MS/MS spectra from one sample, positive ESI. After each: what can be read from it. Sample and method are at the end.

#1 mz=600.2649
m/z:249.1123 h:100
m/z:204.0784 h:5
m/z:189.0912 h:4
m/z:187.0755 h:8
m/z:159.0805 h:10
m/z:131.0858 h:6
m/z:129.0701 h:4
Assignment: C28H42NO13+; most likely C28H38O13 as [M+NH4]+. No structure assigned. Likely class: Lignan glycosides. Estimated probability 1.00. Energy setting: 27.5.
Ranked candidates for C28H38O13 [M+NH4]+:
- Lyoniresinol 9'-glucoside, COc1cc(C2c3c(cc(OC)c(O)c3OC)CC(CO)C2COC2OC(CO)C(O)C(O)C2O)cc(OC)c1O 0.26
- Lyoniresinol 9-glucoside, COc1cc(C2c3c(cc(OC)c(O)c3OC)CC(COC3OC(CO)C(O)C(O)C3O)C2CO)cc(OC)c1O 0.07
- other 0.67

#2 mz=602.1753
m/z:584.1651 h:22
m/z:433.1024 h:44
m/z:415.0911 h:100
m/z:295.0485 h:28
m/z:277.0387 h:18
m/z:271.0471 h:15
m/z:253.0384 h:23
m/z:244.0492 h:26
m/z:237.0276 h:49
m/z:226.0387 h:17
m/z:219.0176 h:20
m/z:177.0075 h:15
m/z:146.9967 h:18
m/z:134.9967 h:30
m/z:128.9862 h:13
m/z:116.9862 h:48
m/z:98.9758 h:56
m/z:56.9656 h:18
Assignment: Unknown. Energy setting: 27.5.

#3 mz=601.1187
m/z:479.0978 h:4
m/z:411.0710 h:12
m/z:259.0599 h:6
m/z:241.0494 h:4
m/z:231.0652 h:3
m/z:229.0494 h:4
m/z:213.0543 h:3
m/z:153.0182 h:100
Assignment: C28H25O15+; most likely C28H24O15 as [M+H]+. No structure assigned. Estimated probability 0.92. Energy setting: 27.5.

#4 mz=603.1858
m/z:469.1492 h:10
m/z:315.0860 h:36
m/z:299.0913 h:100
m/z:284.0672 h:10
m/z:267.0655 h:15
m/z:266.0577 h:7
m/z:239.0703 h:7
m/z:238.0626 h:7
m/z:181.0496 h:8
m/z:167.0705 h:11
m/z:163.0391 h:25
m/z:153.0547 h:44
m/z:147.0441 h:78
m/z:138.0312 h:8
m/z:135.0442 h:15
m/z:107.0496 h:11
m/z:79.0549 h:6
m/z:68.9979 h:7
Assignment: Ion formula probably C33H31O11+. Estimated probability 0.76. Energy setting: 27.5.

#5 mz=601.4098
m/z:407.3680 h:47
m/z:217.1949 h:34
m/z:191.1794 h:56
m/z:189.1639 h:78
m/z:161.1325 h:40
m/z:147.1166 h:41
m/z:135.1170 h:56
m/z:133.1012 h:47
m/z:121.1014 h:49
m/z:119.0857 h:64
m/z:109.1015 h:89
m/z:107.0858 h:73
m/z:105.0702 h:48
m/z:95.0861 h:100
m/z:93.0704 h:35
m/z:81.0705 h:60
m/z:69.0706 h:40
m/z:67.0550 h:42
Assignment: Ion formula C36H57O7+; adduct and structure open. Estimated probability 0.99. Energy setting: 27.5.

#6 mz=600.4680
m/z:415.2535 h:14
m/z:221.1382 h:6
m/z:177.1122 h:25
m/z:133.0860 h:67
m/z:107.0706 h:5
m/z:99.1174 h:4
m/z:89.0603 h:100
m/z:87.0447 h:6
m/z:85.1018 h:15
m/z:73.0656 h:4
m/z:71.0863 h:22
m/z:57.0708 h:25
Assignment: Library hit: Polidocanol; C30H62O10; [M+NH4]+; CCCCCCCCCCCCOCCOCCOCCOCCOCCOCCOCCOCCOCCO. The spectrum does not place double bonds or branches. Belongs to Organic oxygen compounds / Organooxygen compounds. Energy setting: 27.5.

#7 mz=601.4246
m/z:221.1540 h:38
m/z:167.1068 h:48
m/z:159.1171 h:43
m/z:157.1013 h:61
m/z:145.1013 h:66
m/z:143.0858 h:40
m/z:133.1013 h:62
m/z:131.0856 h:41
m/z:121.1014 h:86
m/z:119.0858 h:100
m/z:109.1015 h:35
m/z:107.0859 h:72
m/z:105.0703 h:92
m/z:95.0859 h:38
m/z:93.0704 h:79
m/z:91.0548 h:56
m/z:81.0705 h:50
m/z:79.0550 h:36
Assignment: Ion formula C40H57O4+; adduct and structure open. Likely class: Prenol lipids. Estimated probability 1.00. Energy setting: 27.5.

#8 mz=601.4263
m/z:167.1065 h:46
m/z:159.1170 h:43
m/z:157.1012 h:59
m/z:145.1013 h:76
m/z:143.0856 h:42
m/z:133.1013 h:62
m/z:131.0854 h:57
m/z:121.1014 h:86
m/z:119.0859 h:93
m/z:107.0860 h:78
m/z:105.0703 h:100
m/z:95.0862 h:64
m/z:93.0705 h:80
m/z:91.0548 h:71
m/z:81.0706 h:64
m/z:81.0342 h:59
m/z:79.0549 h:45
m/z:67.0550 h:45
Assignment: Ion formula C40H57O4+; adduct and structure open. Estimated probability 0.99. Energy setting: 27.5.

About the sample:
Study organism: Indigofera bungeana
Acquired on: Q Exactive
Title: Reference metabolome of Indigofera bungeana, several tissues, redundant spectra removed
